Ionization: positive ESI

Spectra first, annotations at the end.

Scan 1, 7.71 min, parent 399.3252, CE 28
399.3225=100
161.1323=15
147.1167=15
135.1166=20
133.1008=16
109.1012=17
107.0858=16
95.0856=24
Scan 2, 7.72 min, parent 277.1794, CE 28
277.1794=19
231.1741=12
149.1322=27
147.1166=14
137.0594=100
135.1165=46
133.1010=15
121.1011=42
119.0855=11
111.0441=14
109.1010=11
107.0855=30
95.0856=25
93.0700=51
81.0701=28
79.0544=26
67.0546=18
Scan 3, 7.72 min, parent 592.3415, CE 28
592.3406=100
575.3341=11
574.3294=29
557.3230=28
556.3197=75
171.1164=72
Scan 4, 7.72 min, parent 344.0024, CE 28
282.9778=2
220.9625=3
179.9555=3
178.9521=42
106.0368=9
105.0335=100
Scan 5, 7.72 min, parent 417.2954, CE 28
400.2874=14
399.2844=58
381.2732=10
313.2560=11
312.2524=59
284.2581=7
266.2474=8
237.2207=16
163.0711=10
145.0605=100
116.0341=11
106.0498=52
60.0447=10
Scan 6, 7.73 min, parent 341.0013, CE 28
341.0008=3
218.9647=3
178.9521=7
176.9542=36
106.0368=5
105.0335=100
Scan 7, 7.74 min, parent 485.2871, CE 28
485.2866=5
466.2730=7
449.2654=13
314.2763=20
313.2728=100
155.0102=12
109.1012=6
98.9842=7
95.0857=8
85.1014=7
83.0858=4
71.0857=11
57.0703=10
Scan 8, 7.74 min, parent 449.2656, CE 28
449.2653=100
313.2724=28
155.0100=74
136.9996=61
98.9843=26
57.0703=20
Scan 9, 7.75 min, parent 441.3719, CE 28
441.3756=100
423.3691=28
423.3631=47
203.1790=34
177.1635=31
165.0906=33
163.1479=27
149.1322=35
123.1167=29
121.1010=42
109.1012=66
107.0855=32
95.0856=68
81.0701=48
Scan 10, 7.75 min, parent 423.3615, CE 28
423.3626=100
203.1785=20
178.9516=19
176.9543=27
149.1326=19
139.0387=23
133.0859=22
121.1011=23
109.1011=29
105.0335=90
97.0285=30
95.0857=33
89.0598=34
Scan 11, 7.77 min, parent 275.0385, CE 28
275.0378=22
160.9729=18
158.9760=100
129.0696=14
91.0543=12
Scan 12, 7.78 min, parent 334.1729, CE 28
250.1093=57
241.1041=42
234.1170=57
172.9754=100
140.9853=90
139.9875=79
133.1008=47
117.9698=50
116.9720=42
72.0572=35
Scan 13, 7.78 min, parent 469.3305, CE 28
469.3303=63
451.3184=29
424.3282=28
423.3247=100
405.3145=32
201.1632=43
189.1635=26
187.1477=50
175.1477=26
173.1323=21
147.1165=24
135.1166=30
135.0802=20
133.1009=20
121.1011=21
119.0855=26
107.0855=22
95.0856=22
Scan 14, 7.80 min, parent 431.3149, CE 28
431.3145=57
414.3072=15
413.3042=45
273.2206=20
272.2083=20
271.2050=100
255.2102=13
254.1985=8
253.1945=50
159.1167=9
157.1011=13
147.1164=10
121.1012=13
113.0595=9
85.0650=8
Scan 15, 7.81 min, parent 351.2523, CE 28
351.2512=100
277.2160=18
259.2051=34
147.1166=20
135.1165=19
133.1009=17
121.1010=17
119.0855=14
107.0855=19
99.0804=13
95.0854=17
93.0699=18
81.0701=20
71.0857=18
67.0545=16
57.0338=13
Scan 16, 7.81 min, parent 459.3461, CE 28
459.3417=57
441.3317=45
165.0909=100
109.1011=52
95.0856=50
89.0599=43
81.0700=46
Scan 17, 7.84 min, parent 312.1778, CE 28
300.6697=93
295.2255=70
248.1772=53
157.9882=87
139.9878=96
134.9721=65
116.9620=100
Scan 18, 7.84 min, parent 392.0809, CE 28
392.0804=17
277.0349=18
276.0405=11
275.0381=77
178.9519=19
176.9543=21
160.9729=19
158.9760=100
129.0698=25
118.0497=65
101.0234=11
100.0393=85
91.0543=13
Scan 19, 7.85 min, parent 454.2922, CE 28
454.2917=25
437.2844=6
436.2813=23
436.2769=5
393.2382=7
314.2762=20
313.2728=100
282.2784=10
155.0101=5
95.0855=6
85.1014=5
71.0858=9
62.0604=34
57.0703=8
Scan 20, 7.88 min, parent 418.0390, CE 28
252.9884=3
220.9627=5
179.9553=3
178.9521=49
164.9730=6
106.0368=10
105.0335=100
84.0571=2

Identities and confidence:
1 (399.3252): No annotation.
2 (277.1794): The ion is C17H25O3+.
Peak formulas, by exact mass: 277.1794 C17H25O3+ (precursor); 231.1741 C16H23O+; 149.1322 C11H17+; 147.1166 C11H15+; 137.0594 C8H9O2+; 135.1165 C10H15+; 133.1010 C10H13+; 121.1011 C9H13+; 119.0855 C9H11+; 111.0441 C6H7O2+; 109.1010 C8H13+; 107.0855 C8H11+; 95.0856 C7H11+; 93.0700 C7H9+; 81.0701 C6H9+; 79.0544 C6H7+; 67.0546 C5H7+
3 (592.3415): Unassigned.
4 (344.0024): Not annotated.
5 (417.2954): Likely formula C21H40N2O6 ([M+H]+, ion C21H41N2O6+). Class: Carboxylic acids and derivatives.
Peak formulas, by exact mass: 399.2844 C21H39N2O5+; 312.2524 C18H34NO3+; 284.2581 C17H34NO2+; 266.2474 C17H32NO+; 237.2207 C16H29O+; 163.0711 C5H11N2O4+; 145.0605 C5H9N2O3+; 116.0341 C4H6NO3+; 106.0498 C3H8NO3+; 60.0447 C2H6NO+
Chance of each structure for C21H40N2O6 [M+H]+: 0.15 CCCCCCCCCCCCCC(O)CC(=O)NCC(=O)NC(CO)C(=O)O (in silico); 0.06 CC(C)CCCCCCCCCCC(O)CC(=O)NCC(=O)NC(CO)C(=O)O (in silico); 0.79 none of these
6 (341.0013): Unassigned.
7 (485.2871): C22H45O9P, [M+H]+: LPG 16:0 or an isomer (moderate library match).
Peak formulas, by exact mass: 485.2866 C22H46O9P+ (precursor); 449.2654 C22H42O7P+; 313.2728 C19H37O3+; 155.0102 C3H8O5P+; 109.1012 C8H13+
8 (449.2656): Unknown.
9 (441.3719): No annotation.
10 (423.3615): The ion is C30H47O+. Another ion of the same compound would help confirm this.
Peak formulas, by exact mass: 423.3626 C30H47O+ (precursor); 203.1785 C15H23+; 149.1326 C11H17+; 121.1011 C9H13+; 109.1011 C8H13+; 105.0335 C7H5O+; 95.0857 C7H11+
11 (275.0385): The ion is C16H13Cl2+.
Peak formulas, by exact mass: 275.0378 C16H13Cl2+ (precursor); 158.9760 C7H5Cl2+; 129.0696 C10H9+; 91.0543 C7H7+
Chance of each structure for C16H14Cl2O [M+H-H2O]+: 0.16 4-(3,4-dichlorophenyl)-1,2,3,4-tetrahydronaphthalen-1-ol, OC1CCC(c2ccc(Cl)c(Cl)c2)c2ccccc21; 0.84 none of these
12 (334.1729): No confident match or formula.
13 (469.3305): The ion is C30H45O4+. Class: Prenol lipids.
Peak formulas, by exact mass: 469.3303 C30H45O4+ (precursor); 423.3247 C29H43O2+; 405.3145 C29H41O+; 201.1632 C15H21+; 189.1635 C14H21+; 187.1477 C14H19+; 175.1477 C13H19+; 173.1323 C13H17+; 147.1165 C11H15+; 135.1166 C10H15+; 135.0802 C9H11O+; 133.1009 C10H13+; 121.1011 C9H13+; 119.0855 C9H11+; 107.0855 C8H11+; 95.0856 C7H11+
14 (431.3149): The ion is C27H43O4+.
Peak formulas, by exact mass: 431.3145 C27H43O4+ (precursor); 413.3042 C27H41O3+; 273.2206 C19H29O+; 271.2050 C19H27O+; 255.2102 C19H27+; 253.1945 C19H25+; 159.1167 C12H15+; 157.1011 C12H13+; 147.1164 C11H15+; 121.1012 C9H13+; 113.0595 C6H9O2+; 85.0650 C5H9O+
15 (351.2523): The ion is C21H35O4+.
Peak formulas, by exact mass: 351.2512 C21H35O4+ (precursor); 277.2160 C18H29O2+; 259.2051 C18H27O+; 147.1166 C11H15+; 135.1165 C10H15+; 133.1009 C10H13+; 121.1010 C9H13+; 119.0855 C9H11+; 107.0855 C8H11+; 99.0804 C6H11O+; 95.0854 C7H11+; 93.0699 C7H9+; 81.0701 C6H9+; 71.0857 C5H11+; 67.0545 C5H7+; 57.0338 C3H5O+
16 (459.3461): Unassigned.
17 (312.1778): Unknown.
18 (392.0809): Likely formula C20H19Cl2NO3 ([M+H]+, ion C20H20Cl2NO3+).
Peak formulas, by exact mass: 392.0804 C20H20Cl2NO3+ (precursor); 275.0381 C16H13Cl2+; 158.9760 C7H5Cl2+; 129.0698 C10H9+; 118.0497 C4H8NO3+; 101.0234 C4H5O3+; 100.0393 C4H6NO2+; 91.0543 C7H7+
Chance of each structure for C20H19Cl2NO3 [M+H]+: 0.21 O=C(O)CCC(=O)NC1CCC(c2ccc(Cl)c(Cl)c2)c2ccccc21 (in silico); 0.79 none of these
19 (454.2922): Lipid: LPE 16:0 (C21H44NO7P, [M+H]+).
Peak formulas, by exact mass: 454.2917 C21H45NO7P+ (precursor); 436.2813 C21H43NO6P+; 313.2728 C19H37O3+; 282.2784 C18H36NO+; 155.0101 C3H8O5P+; 95.0855 C7H11+; 85.1014 C6H13+; 71.0858 C5H11+; 62.0604 C2H8NO+; 57.0703 C4H9+
20 (418.0390): No confident match or formula.
